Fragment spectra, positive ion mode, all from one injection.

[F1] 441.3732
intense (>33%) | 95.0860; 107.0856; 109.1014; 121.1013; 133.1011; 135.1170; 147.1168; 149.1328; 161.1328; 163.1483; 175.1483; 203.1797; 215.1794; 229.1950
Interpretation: Neutral formula C30H48O2 ([M+H]+); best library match Soyaspongenol C, SMILES CC1(C)C=CC2(C)CCC3(C)C(=CCC4C5(C)CCC(O)C(C)(CO)C5CCC43C)C2C1. Eluted at 446 s.
Fragment ions: 229.1950: C17H25+; 215.1794: C16H23+; 203.1797: C15H23+; 175.1483: C13H19+; 163.1483: C12H19+; 161.1328: C12H17+; 149.1328: C11H17+; 147.1168: C11H15+; 135.1170: C10H15+; 133.1011: C10H13+; 121.1013: C9H13+; 109.1014: C8H13+; 107.0856: C8H11+; 95.0860: C7H11+

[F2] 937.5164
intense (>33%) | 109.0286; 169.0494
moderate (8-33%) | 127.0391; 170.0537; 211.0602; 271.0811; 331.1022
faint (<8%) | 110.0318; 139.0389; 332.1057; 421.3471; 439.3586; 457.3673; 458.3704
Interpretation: Ion formula C49H77O17+; adduct and structure open. Eluted at 405 s.
Fragment ions: 457.3673: C30H49O3+; 421.3471: C30H45O+; 331.1022: C14H19O9+; 271.0811: C12H15O7+; 211.0602: C10H11O5+; 169.0494: C8H9O4+; 139.0389: C7H7O3+; 127.0391: C6H7O3+; 109.0286: C6H5O2+

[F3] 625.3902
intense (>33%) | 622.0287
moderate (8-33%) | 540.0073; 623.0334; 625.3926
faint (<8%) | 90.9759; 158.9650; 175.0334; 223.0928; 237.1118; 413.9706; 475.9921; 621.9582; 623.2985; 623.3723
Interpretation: No confident match or formula. Eluted at 671 s.

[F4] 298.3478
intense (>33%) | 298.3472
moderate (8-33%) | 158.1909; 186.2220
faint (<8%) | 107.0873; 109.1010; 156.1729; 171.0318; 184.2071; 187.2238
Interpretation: Ion formula C20H44N+; adduct and structure open. Eluted at 412 s.
Fragment ions: 298.3472: C20H44N+ (precursor); 186.2220: C12H28N+; 158.1909: C10H24N+

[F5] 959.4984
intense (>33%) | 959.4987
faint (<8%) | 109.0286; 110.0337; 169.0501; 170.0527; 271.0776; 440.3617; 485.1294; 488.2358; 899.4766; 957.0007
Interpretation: Likely formula C49H76O17 ([M+Na]+, ion C49H76NaO17+). This ion alone may not settle the call. Eluted at 406 s.
Fragment ions: 959.4987: C49H76NaO17+ (precursor); 899.4766: C47H72NaO15+; 488.2358: C34H32O3+•; 440.3617: C28H49NaO2+•; 169.0501: C8H9O4+; 109.0286: C6H5O2+

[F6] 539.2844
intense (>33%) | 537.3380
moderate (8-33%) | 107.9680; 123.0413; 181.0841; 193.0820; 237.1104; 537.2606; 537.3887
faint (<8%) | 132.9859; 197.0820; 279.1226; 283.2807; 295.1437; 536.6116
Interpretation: No confident match or formula. Eluted at 671 s.

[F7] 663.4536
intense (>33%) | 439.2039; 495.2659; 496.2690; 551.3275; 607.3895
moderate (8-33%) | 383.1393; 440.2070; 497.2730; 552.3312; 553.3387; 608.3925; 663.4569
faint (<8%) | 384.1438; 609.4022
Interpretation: Level 2: Tris(2,4-di-tert-butylphenyl)phosphate | C42H63O4P | [M+H]+ | c1c(C(C)(C)C)ccc(OP(=O)(Oc2ccc(C(C)(C)C)cc2C(C)(C)C)Oc2ccc(C(C)(C)C)cc2C(C)(C)C)c1C(C)(C)C. Compound class: Organic acids and derivatives > Organic phosphoric acids and derivatives. Eluted at 683 s.
Fragment ions: 663.4569: C42H64O4P+ (precursor); 607.3895: C38H56O4P+; 551.3275: C34H48O4P+; 495.2659: C30H40O4P+; 439.2039: C26H32O4P+; 383.1393: C22H24O4P+

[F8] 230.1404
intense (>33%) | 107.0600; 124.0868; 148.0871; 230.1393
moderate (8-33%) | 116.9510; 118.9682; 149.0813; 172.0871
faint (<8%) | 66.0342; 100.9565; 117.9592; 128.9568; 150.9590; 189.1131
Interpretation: Ion formula C12H16N5+; adduct and structure open. Likely class: Diazines. Eluted at 734 s.
Fragment ions: 230.1393: C12H16N5+ (precursor); 189.1131: C10H13N4+; 172.0871: C10H10N3+; 149.0813: C7H9N4+; 148.0871: C8H10N3+; 124.0868: C6H10N3+; 107.0600: C6H7N2+; 66.0342: C4H4N+

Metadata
Organism: Acinonyx jubatus
Acquired on: maXis
Material: feces
Method: C18 positive ESI maXis
Health: healthy
Time: DAY 21
Dataset: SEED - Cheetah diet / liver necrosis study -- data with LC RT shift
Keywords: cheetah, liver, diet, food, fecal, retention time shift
